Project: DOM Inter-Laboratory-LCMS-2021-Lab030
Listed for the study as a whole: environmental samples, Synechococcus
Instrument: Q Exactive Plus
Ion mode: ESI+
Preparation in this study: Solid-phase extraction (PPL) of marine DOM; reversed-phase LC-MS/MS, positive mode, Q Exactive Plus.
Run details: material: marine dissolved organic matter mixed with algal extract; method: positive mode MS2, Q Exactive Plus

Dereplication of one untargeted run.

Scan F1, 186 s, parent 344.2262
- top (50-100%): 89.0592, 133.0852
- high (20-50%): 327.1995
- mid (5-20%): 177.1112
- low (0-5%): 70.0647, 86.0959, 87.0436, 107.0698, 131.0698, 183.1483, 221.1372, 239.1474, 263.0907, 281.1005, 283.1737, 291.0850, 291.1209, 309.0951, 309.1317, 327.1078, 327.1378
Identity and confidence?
heptaethylene glycol, OCCOCCOCCOCCOCCOCCOCCO; C14H30O8, [M+NH4]+. No standard was run. Class: Organooxygen compounds. Estimated probability 0.96.
Possible structures for C14H30O8 [M+NH4]+ (probability): heptaethylene glycol, OCCOCCOCCOCCOCCOCCOCCO, p=96%; not listed, p=4%
Annotated peaks: 89.0592: C4H9O2+; 133.0852: C6H13O3+; 177.1112: C8H17O4+; 327.1995: C14H31O8+

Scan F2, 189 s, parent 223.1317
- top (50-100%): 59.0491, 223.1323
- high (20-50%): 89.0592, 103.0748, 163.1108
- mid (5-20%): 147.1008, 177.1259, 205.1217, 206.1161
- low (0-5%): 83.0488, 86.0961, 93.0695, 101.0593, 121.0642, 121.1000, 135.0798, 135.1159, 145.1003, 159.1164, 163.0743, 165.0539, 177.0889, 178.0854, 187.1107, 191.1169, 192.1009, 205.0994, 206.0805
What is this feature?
Composition C13H19O3+; not identified further. Estimated probability 1.00.
Annotated peaks: 59.0491: C3H7O+; 103.0748: C5H11O2+; 147.1008: C7H15O3+; 163.1108: C11H15O+; 177.1259: C12H17O+; 205.1217: C13H17O2+; 223.1323: C13H19O3+ (precursor)

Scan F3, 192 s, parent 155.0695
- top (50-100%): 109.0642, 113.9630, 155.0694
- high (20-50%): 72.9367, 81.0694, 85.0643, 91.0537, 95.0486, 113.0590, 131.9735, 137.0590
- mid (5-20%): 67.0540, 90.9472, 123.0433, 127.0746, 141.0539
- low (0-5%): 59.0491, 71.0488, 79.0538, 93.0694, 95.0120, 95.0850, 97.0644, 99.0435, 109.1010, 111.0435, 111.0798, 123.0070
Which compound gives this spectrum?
Composition C8H11O3+; not identified further. May be an in-source fragment. Estimated probability 0.99.
Annotated peaks: 67.0540: C5H7+; 79.0538: C6H7+; 81.0694: C6H9+; 85.0643: C5H9O+; 91.0537: C7H7+; 95.0486: C6H7O+; 99.0435: C5H7O2+; 109.0642: C7H9O+; 113.0590: C6H9O2+; 123.0433: C7H7O2+; 127.0746: C7H11O2+; 137.0590: C8H9O2+; 141.0539: C7H9O3+; 155.0694: C8H11O3+ (precursor)
